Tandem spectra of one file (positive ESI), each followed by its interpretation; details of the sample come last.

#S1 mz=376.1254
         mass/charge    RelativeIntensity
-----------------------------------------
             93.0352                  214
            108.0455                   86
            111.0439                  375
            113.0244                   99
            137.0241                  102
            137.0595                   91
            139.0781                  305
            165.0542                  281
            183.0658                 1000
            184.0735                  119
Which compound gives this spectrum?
C15H22NO10+; most likely C15H18O10 as [M+NH4]+. No structure assigned. Observed at 1.3 min.
Peak assignments: 184.0735 C9H12O4+•; 183.0658 C9H11O4+ (C6H11NO6 lost); 137.0241 C7H5O3+; 113.0244 C5H5O3+; 111.0439 C6H7O2+

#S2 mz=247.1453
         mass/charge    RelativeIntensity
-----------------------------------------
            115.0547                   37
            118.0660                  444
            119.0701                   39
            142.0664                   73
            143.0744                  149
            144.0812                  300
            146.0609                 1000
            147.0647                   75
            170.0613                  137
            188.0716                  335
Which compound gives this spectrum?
The ion is C14H19N2O2+. Observed at 1.4 min.
Peak assignments: 188.0716 C11H10NO2+ (C3H9N lost); 170.0613 C11H8NO+ (C3H11NO lost); 146.0609 C9H8NO+ (C5H11NO lost); 144.0812 C10H10N+ (C4H9NO2 lost); 143.0744 C10H9N+•; 142.0664 C10H8N+ (C4H11NO2 lost); 118.0660 C8H8N+ (C6H11NO2 lost)

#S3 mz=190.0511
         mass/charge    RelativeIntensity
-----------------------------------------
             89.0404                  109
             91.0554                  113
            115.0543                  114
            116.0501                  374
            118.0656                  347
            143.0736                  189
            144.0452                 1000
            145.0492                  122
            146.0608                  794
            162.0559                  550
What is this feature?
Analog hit: Methyl indole-3-carboxylate | COC(=O)c1c[nH]c2ccccc12 | [M+H]+ | delta +13.9793 | +O -H2. Likely C10H7NO3, observed as [M+H]+. Likely change: CH2 oxidized to a carbonyl. Treat the relationship as a lead only. Observed at 1.5 min.
Peak assignments: 162.0559 C9H8NO2+ (CO lost); 146.0608 C9H8NO+ (CO2 lost); 144.0452 C9H6NO+ (CH2O2 lost); 118.0656 C8H8N+ (C2O3 lost); 116.0501 C8H6N+ (C2H2O3 lost)

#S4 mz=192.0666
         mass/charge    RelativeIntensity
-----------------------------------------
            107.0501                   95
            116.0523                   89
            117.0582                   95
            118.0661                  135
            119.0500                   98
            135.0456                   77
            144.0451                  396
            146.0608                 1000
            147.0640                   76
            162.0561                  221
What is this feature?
C10H10NO3+; most likely C10H9NO3 as [M+H]+. No structure assigned. Observed at 1.5 min.
Peak assignments: 162.0561 C9H8NO2+ (CH2O lost); 146.0608 C9H8NO+ (CH2O2 lost); 144.0451 C9H6NO+ (CH4O2 lost); 135.0456 C8H7O2+ (C2H3NO lost); 119.0500 C8H7O+ (C2H3NO2 lost); 118.0661 C8H8N+ (C2H2O3 lost); 107.0501 C7H7O+ (C3H3NO2 lost)

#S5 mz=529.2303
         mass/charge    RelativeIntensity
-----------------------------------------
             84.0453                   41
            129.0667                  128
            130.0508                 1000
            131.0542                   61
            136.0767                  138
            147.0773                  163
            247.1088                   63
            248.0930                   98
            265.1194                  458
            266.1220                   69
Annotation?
The ion is C26H33N4O8+. Observed at 1.9 min.
Chance of each structure for C13H16N2O4 [2M+H]+: 0.30 Phenylacetylglutamine, NC(=O)CCC(NC(=O)Cc1ccccc1)C(=O)O; 0.70 something else
Peak assignments: 265.1194 C13H17N2O4+; 248.0930 C13H14NO4+; 247.1088 C13H15N2O3+; 147.0773 C5H11N2O3+; 136.0767 C8H10NO+; 130.0508 C5H8NO3+; 129.0667 C5H9N2O2+; 84.0453 C4H6NO+

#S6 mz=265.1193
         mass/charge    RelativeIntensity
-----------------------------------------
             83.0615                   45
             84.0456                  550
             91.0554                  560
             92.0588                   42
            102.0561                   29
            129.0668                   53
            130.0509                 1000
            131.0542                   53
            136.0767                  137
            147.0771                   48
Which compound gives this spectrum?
Neutral formula C13H16N2O4 ([M+H]+); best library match Phenylacetylglutamine, SMILES C(O)(Cc1ccccc1)=NC(CCC(=N)O)C(=O)O. Observed at 1.9 min.
Peak assignments: 147.0771 C5H11N2O3+ (C8H6O lost); 136.0767 C8H10NO+ (*N=C(O)Cc1ccccc1); 130.0509 C5H8NO3+ (*C(CCC(=N)O)C(=O)O); 129.0668 C5H9N2O2+ (C8H8O2 lost); 102.0561 C4H8NO2+ (C9H9NO2 lost); 91.0554 C7H7+ benzyl/tropylium; 84.0456 C4H6NO+ (C9H11NO3 lost); 83.0615 C4H7N2+ (C9H10O4 lost)

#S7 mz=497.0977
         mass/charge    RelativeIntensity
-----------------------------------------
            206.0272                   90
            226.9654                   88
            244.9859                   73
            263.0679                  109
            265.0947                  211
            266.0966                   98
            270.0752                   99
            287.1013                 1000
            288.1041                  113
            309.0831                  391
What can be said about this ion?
Not annotated. Observed at 2.1 min.

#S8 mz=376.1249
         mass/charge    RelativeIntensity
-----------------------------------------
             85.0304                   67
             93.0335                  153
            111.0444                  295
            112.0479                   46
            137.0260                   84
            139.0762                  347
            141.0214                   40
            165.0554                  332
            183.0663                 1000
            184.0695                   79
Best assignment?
C15H22NO10+; most likely C15H18O10 as [M+NH4]+. No structure assigned. Observed at 2.2 min.
Peak assignments: 183.0663 C9H11O4+ (C6H11NO6 lost); 165.0554 C9H9O3+; 139.0762 C8H11O2+; 111.0444 C6H7O2+; 93.0335 C6H5O+

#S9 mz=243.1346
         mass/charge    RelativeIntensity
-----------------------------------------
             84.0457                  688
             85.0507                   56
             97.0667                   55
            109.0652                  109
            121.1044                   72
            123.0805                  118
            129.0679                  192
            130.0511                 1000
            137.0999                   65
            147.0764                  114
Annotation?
C11H19N2O4+; most likely C11H18N2O4 as [M+H]+. No structure assigned. Observed at 2.2 min.
Chance of each structure for C11H18N2O4 [M+H]+: 0.19 5-amino-2-(hex-2-enoylamino)-5-oxopentanoic acid, CCCC=CC(=O)NC(CCC(N)=O)C(=O)O (in silico); 0.81 something else
Peak assignments: 147.0764 C5H11N2O3+ (C6H8O lost); 130.0511 C5H8NO3+ (C6H11NO lost); 109.0652 C7H9O+ (C4H10N2O3 lost); 84.0457 C4H6NO+ (C7H13NO3 lost)

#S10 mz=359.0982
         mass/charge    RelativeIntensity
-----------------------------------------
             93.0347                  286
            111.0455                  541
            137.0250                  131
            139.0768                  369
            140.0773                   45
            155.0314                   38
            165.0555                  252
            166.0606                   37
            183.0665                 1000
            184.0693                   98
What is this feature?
C15H19O10+; most likely C15H18O10 as [M+H]+. No structure assigned. Observed at 2.2 min.
Peak assignments: 183.0665 C9H11O4+ (C6H8O6 lost); 165.0555 C9H9O3+ (C6H10O7 lost); 139.0768 C8H11O2+; 137.0250 C7H5O3+; 111.0455 C6H7O2+; 93.0347 C6H5O+

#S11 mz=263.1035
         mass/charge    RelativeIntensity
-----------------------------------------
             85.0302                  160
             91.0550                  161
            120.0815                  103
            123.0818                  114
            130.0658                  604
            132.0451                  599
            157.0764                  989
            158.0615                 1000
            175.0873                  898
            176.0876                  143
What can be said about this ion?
C13H15N2O4+; most likely C13H14N2O4 as [M+H]+. No structure assigned. Observed at 2.5 min.
Chance of each structure for C13H14N2O4 [M+H]+: 0.43 2-acetamido-3-(2-oxo-1,3-dihydroindol-3-yl)propanoic acid, CC(=O)NC(CC1C(=O)Nc2ccccc21)C(=O)O; 0.19 CC(=O)N1C(C(=O)O)CC2(O)c3ccccc3NC12; 0.04 2-acetamido-3-(4-hydroxy-1H-indol-3-yl)propanoic acid, CC(=O)NC(Cc1c[nH]c2cccc(O)c12)C(=O)O; 0.34 something else
Peak assignments: 175.0873 C10H11N2O+ (C3H4O3 lost); 158.0615 C10H8NO+ (C3H7NO3 lost); 157.0764 C10H9N2+ (C3H6O4 lost); 132.0451 C8H6NO+ (C5H9NO3 lost); 130.0658 C9H8N+ (C4H7NO4 lost); 120.0815 C8H10N+ (C5H5NO4 lost); 91.0550 C7H7+ (C6H8N2O4 lost)

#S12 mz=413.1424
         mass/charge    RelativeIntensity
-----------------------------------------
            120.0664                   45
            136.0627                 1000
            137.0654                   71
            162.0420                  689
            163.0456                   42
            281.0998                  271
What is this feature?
Neutral formula C15H20N6O8 ([M+H]+); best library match N6-Threonylcarbamoyladenosine, SMILES CC(O)C(NC(=O)Nc1ncnc2c1ncn2C1OC(CO)C(O)C1O)C(=O)O. Observed at 2.7 min.
Peak assignments: 162.0420 C6H4N5O+; 136.0627 C5H6N5+ protonated adenine; 120.0664 C4H10NO3+ (*NC(C(=O)O)C(C)O)

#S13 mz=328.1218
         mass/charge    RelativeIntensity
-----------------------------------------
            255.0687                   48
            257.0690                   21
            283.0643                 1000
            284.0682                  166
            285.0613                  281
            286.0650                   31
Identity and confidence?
desethylamodiaquine, CCNCc1cc(Nc2ccnc3cc(Cl)ccc23)ccc1O; C18H18ClN3O, [M+H]+. No standard was run. Observed at 2.9 min.
Chance of each structure for C18H18ClN3O [M+H]+: 0.93 desethylamodiaquine, CCNCc1cc(Nc2ccnc3cc(Cl)ccc23)ccc1O; 0.04 CN(C)Cc1cc(Nc2ccnc3cc(Cl)ccc23)ccc1O; 0.03 something else
Peak assignments: 283.0643 C16H12ClN2O+ (C2H7N lost)

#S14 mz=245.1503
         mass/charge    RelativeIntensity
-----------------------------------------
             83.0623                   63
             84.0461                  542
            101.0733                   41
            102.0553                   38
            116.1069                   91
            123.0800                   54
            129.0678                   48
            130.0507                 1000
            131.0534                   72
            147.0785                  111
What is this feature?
Level 2: C11H20N2O4 | [M+H]+ | CCCCCC(=O)NC(CCC(N)=O)C(=O)O. Observed at 3.0 min.
Peak assignments: 130.0507 C5H8NO3+ (*C(CCC(N)=O)C(=O)O); 116.1069 C6H14NO+ (*NC(=O)CCCCC); 102.0553 C4H8NO2+ (C7H13NO2 lost)

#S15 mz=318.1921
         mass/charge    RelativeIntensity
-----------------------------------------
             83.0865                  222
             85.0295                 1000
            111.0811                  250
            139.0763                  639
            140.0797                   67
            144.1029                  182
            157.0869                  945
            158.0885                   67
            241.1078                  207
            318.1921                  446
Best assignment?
acylcarnitine; CAR 8:1;O2; C15H27NO6; [M+H]+. Only the carbons, unsaturation and extra oxygens of the chain are known. Observed at 3.0 min.
Peak assignments: 318.1921 C15H28NO6+ precursor; 241.1078 C12H17O5+ (C3H11NO lost); 157.0869 C8H13O3+ (C7H15NO3 lost); 144.1029 C7H14NO2+ (C8H14O4 lost); 139.0763 C8H11O2+ (C7H17NO4 lost); 111.0811 C7H11O+; 85.0295 C4H5O2+; 83.0865 C6H11+

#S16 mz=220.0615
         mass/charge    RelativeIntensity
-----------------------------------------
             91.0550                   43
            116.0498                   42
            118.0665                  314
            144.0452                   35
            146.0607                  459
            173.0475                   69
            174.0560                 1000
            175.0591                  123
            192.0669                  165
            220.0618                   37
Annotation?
C11H10NO4+; most likely C11H9NO4 as [M+H]+. No structure assigned. Observed at 3.0 min.
Chance of each structure for C11H9NO4 [M+H]+: 0.40 4-hydroxy-8-methoxyquinoline-2-carboxylic acid, COc1cccc2c(O)cc(C(=O)O)nc12; 0.04 2-(8-hydroxy-4-oxo-1H-quinolin-2-yl)acetic acid, O=C(O)Cc1cc(=O)c2cccc(O)c2[nH]1; 0.56 something else
Peak assignments: 220.0618 C11H10NO4+ precursor; 192.0669 C10H10NO3+ (CO lost); 174.0560 C10H8NO2+ (CH2O2 lost); 146.0607 C9H8NO+ (C2H2O3 lost); 118.0665 C8H8N+ (C3H2O4 lost); 116.0498 C8H6N+ (C3H4O4 lost); 91.0550 C7H7+ (C4H3NO4 lost)

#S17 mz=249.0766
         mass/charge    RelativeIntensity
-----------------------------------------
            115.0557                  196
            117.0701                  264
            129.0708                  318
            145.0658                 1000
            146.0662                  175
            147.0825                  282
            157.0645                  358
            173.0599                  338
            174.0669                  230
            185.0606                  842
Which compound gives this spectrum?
The ion is C13H13O5+. Another ion of the same compound would help confirm this. Observed at 3.1 min.
Peak assignments: 185.0606 C12H9O2+ (CH2O2 + H2O lost); 173.0599 C11H9O2+ (C2H4O3 lost); 145.0658 C10H9O+ (C3H4O4 lost); 129.0708 C10H9+ (C3H4O5 lost); 117.0701 C9H9+ (C4H4O5 lost); 115.0557 C9H7+ (C4H6O5 lost)

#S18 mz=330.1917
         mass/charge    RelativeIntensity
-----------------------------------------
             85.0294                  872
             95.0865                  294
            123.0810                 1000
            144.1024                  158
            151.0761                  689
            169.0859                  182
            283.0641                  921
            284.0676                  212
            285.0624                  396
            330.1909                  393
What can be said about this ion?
CAR 9:2;O2, C16H27NO6, [M+H]+; acylcarnitine by its class-specific fragments. Observed at 3.2 min.
Peak assignments: 330.1909 C16H28NO6+ precursor; 151.0761 C9H11O2+ (C7H17NO4 lost); 144.1024 C7H14NO2+ (C9H14O4 lost); 95.0865 C7H11+; 85.0294 C4H5O2+

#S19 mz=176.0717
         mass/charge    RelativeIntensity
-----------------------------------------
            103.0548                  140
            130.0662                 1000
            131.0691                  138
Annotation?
The ion is C10H10NO2+. Likely class: Indoles and derivatives. Observed at 3.2 min.
Peak assignments: 130.0662 C9H8N+ (CH2O2 lost); 103.0548 C8H7+ (C2H3NO2 lost)

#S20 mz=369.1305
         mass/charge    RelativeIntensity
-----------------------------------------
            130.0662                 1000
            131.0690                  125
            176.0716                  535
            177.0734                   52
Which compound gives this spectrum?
C16H21N2O8+; most likely C16H17NO8 as [M+NH4]+. No structure assigned. Observed at 3.2 min.
Chance of each structure for C16H17NO8 [M+NH4]+: 0.13 O=C(O)Cc1cn(C2OC(C(=O)O)C(O)C(O)C2O)c2ccccc12 (in silico); 0.05 Indolylacetylglucuronide, O=C(Cc1c[nH]c2ccccc12)OC1OC(C(=O)O)C(O)C(O)C1O; 0.82 something else
Peak assignments: 176.0716 C10H10NO2+ (C6H11NO6 lost); 130.0662 C9H8N+

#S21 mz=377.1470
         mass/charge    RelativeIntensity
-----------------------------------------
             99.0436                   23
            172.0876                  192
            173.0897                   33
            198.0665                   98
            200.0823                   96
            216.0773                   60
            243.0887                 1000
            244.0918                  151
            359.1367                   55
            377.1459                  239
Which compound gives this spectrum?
[M+H]+ of Riboflavin (C17H20N4O6); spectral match. Cc1cc2nc3c(=O)[nH]c(=O)nc-3n(CC(O)C(O)C(O)CO)c2cc1C. Observed at 3.3 min.
Peak assignments: 377.1459 C17H21N4O6+ precursor; 359.1367 C17H19N4O5+ (H2O lost); 200.0823 C11H10N3O+ (C6H11NO5 lost); 198.0665 C11H8N3O+ (C6H13NO5 lost); 172.0876 C10H10N3+

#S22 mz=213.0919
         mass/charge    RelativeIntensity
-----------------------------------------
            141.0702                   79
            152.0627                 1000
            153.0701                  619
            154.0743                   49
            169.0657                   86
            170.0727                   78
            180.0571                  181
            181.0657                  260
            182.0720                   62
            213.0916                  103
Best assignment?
The ion is C14H13O2+. Observed at 3.4 min.
Peak assignments: 213.0916 C14H13O2+ precursor; 181.0657 C13H9O+ (CH4O lost); 180.0571 C13H8O+•; 169.0657 C12H9O+ (C2H4O lost); 153.0701 C12H9+ (C2H4O2 lost); 152.0627 C12H8+•; 141.0702 C11H9+ (C3H4O2 lost)

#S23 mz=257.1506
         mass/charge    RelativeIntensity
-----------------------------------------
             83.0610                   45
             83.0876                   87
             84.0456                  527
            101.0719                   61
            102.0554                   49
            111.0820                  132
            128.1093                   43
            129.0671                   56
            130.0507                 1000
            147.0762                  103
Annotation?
C12H21N2O4+; most likely C12H20N2O4 as [M+H]+. No structure assigned. Observed at 3.4 min.
Chance of each structure for C12H20N2O4 [M+H]+: 0.17 N(2)-[(2E)-3-methylhex-2-enoyl]-glutamine, CCCC(C)=CC(=O)NC(CCC(N)=O)C(=O)O; 0.06 5-amino-2-(hept-2-enoylamino)-5-oxopentanoic acid, CCCCC=CC(=O)NC(CCC(N)=O)C(=O)O (in silico); 0.77 something else
Peak assignments: 130.0507 C5H8NO3+ (C7H13NO lost); 129.0671 C5H9N2O2+ (C7H12O2 lost); 111.0820 C7H11O+ (C5H10N2O3 lost); 102.0554 C4H8NO2+ (C8H13NO2 lost); 101.0719 C4H9N2O+ (C8H12O3 lost); 84.0456 C4H6NO+ (C8H15NO3 lost); 83.0610 C4H7N2+ (C8H14O4 lost)

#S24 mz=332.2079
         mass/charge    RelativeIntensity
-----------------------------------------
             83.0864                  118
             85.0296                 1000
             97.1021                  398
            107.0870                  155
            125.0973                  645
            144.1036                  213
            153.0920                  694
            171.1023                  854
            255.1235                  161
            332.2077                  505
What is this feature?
Level 3: CAR 9:1;O2 | C16H29NO6 | [M+H]+. Only the carbons, unsaturation and extra oxygens of the chain are known. Observed at 3.5 min.
Peak assignments: 332.2077 C16H30NO6+ precursor; 255.1235 C13H19O5+ (C3H11NO lost); 171.1023 C9H15O3+ (C7H15NO3 lost); 153.0920 C9H13O2+ (C7H17NO4 lost); 144.1036 C7H14NO2+ (C9H16O4 lost); 125.0973 C8H13O+; 107.0870 C8H11+; 97.1021 C7H13+; 85.0296 C4H5O2+; 83.0864 C6H11+

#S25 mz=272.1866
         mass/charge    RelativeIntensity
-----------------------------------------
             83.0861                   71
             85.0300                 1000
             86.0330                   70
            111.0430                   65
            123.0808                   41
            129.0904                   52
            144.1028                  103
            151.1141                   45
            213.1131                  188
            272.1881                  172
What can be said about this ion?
acylcarnitine; CAR 7:1; C14H25NO4; [M+H]+. The chain is known only by its carbons and double bonds. Observed at 3.5 min.
Peak assignments: 272.1881 C14H26NO4+ precursor; 213.1131 C11H17O4+ (C3H9N lost); 144.1028 C7H14NO2+ (C7H12O2 lost); 83.0861 C6H11+ (C8H15NO4 lost)

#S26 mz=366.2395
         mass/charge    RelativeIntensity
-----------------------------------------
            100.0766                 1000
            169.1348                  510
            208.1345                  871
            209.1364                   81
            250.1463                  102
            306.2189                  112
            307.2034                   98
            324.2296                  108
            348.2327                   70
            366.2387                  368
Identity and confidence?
C19H32N3O4+; most likely C19H31N3O4 as [M+H]+. No structure assigned. Observed at 3.6 min.
Peak assignments: 366.2387 C19H32N3O4+ precursor; 324.2296 C17H30N3O3+ (C2H2O lost); 307.2034 C17H27N2O3+ (C2H5NO lost); 306.2189 C17H28N3O2+ (C2H4O2 lost); 250.1463 C14H20NO3+ (C5H12N2O lost); 208.1345 C12H18NO2+ (C7H14N2O2 lost); 169.1348 C9H17N2O+ (C10H15NO3 lost); 100.0766 C5H10NO+

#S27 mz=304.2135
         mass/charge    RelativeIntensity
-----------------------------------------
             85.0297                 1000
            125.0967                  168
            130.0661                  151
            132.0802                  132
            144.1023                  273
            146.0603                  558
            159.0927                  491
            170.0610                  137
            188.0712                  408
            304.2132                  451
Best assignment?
Fragments are those of a acylcarnitine. Mass fits CAR 8:0;O, C15H29NO5, as [M+H]+. Observed at 3.7 min.
Peak assignments: 304.2132 C15H30NO5+ precursor; 146.0603 C9H8NO+ (C6H22O4 lost); 144.1023 C7H14NO2+ (C8H16O3 lost); 130.0661 C9H8N+ (C6H22O5 lost); 125.0967 C8H13O+ (C7H17NO4 lost); 85.0297 C4H5O2+

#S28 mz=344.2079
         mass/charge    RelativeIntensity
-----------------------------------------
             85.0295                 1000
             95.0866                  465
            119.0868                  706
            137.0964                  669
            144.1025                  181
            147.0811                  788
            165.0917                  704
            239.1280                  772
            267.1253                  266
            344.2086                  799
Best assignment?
Level 3: CAR 10:2;O2 | C17H29NO6 | [M+H]+. The places of the oxygens and of any double bond are not determined. Observed at 3.7 min.
Peak assignments: 344.2086 C17H30NO6+ precursor; 267.1253 C14H19O5+ (C3H11NO lost); 165.0917 C10H13O2+ (C7H17NO4 lost); 147.0811 C10H11O+ (C7H19NO5 lost); 144.1025 C7H14NO2+; 137.0964 C9H13O+; 119.0868 C9H11+; 95.0866 C7H11+; 85.0295 C4H5O2+

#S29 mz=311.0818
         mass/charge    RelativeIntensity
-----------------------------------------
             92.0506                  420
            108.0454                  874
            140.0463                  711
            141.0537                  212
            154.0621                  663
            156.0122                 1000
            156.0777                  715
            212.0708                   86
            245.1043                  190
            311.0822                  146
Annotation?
Sulfadimethoxine, COc1cc(NS(=O)(=O)c2ccc(N)cc2)nc(OC)n1 or a close isomer (C12H14N4O4S, [M+H]+). Observed at 3.8 min.
Chance of each structure for C12H14N4O4S [M+H]+: 0.38 Sulfadimethoxine, COc1cc(NS(=O)(=O)c2ccc(N)cc2)nc(OC)n1; 0.09 sulphamoprine, COc1cc(OC)nc(NS(=O)(=O)c2ccc(N)cc2)n1; 0.05 Sulfadoxine, COc1ncnc(NS(=O)(=O)c2ccc(N)cc2)c1OC; 0.48 something else
Peak assignments: 311.0822 C12H15N4O4S+ precursor; 245.1043 C12H13N4O2+ (H2O2S lost); 156.0777 C6H10N3O2+ (C6H5NO2S lost); 156.0122 C6H6NO2S+ (C6H9N3O2 lost); 154.0621 C6H8N3O2+ (C6H7NO2S lost); 141.0537 C5H7N3O2+•; 140.0463 C5H6N3O2+ (C7H9NO2S lost); 108.0454 C6H6NO+; 92.0506 C6H6N+

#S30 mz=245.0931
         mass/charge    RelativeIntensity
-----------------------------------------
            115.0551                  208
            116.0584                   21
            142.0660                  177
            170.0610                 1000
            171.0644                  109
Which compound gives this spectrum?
C13H13N2O3+; most likely C13H12N2O3 as [M+H]+. No structure assigned. Likely class: Carboxylic acids and derivatives. Observed at 3.8 min.
Chance of each structure for C13H12N2O3 [M+H]+: 0.30 Indolyl-3-acryloylglycine, O=C(O)CNC(=O)C=Cc1c[nH]c2ccccc12; 0.18 2-[3-(1H-indol-2-yl)prop-2-enoylamino]acetic acid, O=C(O)CNC(=O)C=Cc1cc2ccccc2[nH]1; 0.52 something else
Peak assignments: 170.0610 C11H8NO+ (C2H5NO2 lost); 142.0660 C10H8N+ (C3H5NO3 lost); 115.0551 C9H7+ (C4H6N2O3 lost)

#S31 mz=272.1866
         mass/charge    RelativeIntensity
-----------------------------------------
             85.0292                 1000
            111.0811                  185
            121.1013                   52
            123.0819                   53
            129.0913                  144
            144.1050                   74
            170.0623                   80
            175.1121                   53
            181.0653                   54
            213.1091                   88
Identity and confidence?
The ion is C14H26NO4+. Observed at 3.8 min.
Peak assignments: 175.1121 C12H15O+ (C2H11NO3 lost); 129.0913 C7H13O2+ (C7H13NO2 lost); 121.1013 C9H13+ (C5H13NO4 lost); 111.0811 C7H11O+ (C7H15NO3 lost); 85.0292 C4H5O2+ (C10H21NO2 lost)

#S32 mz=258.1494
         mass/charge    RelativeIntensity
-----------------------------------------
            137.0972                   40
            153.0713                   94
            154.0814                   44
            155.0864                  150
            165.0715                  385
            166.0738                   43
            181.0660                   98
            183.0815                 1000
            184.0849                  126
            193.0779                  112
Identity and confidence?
The ion is C16H20NO2+. Observed at 3.8 min.
Peak assignments: 183.0815 C13H11O+ (C3H9NO lost); 181.0660 C13H9O+ (C3H11NO lost); 165.0715 C13H9+ (C3H11NO2 lost); 155.0864 C12H11+ (C4H9NO2 lost); 153.0713 C12H9+ (C4H11NO2 lost)

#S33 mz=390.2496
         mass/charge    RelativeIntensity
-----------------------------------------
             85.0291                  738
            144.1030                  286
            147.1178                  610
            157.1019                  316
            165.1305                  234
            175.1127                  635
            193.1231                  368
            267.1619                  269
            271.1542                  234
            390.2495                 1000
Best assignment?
C19H36NO7+; most likely C19H35NO7 as [M+H]+. No structure assigned. Observed at 3.9 min.
Peak assignments: 390.2495 C19H36NO7+ precursor; 193.1231 C12H17O2+ (C7H19NO5 lost); 175.1127 C12H15O+; 157.1019 C12H13+; 147.1178 C11H15+; 144.1030 C7H14NO2+; 85.0291 C4H5O2+

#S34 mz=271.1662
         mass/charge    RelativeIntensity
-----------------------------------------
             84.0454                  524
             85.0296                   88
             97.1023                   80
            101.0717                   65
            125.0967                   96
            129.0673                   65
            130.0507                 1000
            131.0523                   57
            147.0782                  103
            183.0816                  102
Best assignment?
C13H23N2O4+; most likely C13H22N2O4 as [M+H]+. No structure assigned. Observed at 4.0 min.
Peak assignments: 147.0782 C5H11N2O3+ (C8H12O lost); 130.0507 C5H8NO3+ (C8H15NO lost); 129.0673 C5H9N2O2+ (C8H14O2 lost); 125.0967 C8H13O+ (C5H10N2O3 lost); 101.0717 C4H9N2O+ (C9H14O3 lost); 97.1023 C7H13+ (C6H10N2O4 lost); 85.0296 C4H5O2+ (C9H18N2O2 lost); 84.0454 C4H6NO+ (C9H17NO3 lost)

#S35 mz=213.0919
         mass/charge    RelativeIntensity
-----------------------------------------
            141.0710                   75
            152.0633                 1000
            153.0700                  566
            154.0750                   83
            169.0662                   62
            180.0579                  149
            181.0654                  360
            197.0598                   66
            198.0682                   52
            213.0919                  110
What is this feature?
The ion is C14H13O2+. Observed at 4.0 min.
Peak assignments: 213.0919 C14H13O2+ precursor; 181.0654 C13H9O+ (CH4O lost); 180.0579 C13H8O+•; 169.0662 C12H9O+ (C2H4O lost); 153.0700 C12H9+ (C2H4O2 lost); 152.0633 C12H8+•; 141.0710 C11H9+ (C3H4O2 lost)

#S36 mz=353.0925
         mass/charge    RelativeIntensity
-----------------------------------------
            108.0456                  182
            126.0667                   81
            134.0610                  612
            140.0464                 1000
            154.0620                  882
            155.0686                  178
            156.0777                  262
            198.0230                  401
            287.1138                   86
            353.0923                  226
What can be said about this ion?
Tentative: N4-Acetylsulfadimethoxine (C14H16N4O5S, [M+H]+), COc1cc(OC)nc(NS(=O)(=O)c2ccc(NC(C)=O)cc2)n1, or a close isomer. Observed at 4.1 min.
Peak assignments: 353.0923 C14H17N4O5S+ precursor; 198.0230 C8H8NO3S+ (C6H9N3O2 lost); 156.0777 C6H10N3O2+ (C8H7NO3S lost); 154.0620 C6H8N3O2+ (C8H9NO3S lost); 140.0464 C5H6N3O2+; 134.0610 C8H8NO+; 126.0667 C5H8N3O+; 108.0456 C6H6NO+

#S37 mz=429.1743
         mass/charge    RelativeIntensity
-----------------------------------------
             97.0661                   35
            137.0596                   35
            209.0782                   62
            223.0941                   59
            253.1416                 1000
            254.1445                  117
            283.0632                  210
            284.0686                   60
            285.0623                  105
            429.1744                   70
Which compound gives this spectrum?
No confident match or formula. Observed at 4.1 min.

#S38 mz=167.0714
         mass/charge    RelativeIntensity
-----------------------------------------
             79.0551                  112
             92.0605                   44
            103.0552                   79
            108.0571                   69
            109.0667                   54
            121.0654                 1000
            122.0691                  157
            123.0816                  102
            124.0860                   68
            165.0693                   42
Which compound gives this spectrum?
C9H11O3+; most likely C9H10O3 as [M+H]+. No structure assigned. Observed at 4.1 min.
Chance of each structure for C9H10O3 [M+H]+: 0.06 3-Methoxyphenylacetic acid, COc1cccc(CC(=O)O)c1; 0.06 2-(4-hydroxyphenyl)propionic acid, CC(C(=O)O)c1ccc(O)cc1; 0.88 something else
Peak assignments: 121.0654 C8H9O+ (CH2O2 lost); 103.0552 C8H7+ (CH2O2 + H2O lost); 79.0551 C6H7+ (C3H4O3 lost)

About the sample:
Organisms in the study include: Homo sapiens, Vigna unguiculata
MS platform: maXis
Extract: methanol
Data set: legume consumption untargeted MS data
MassIVE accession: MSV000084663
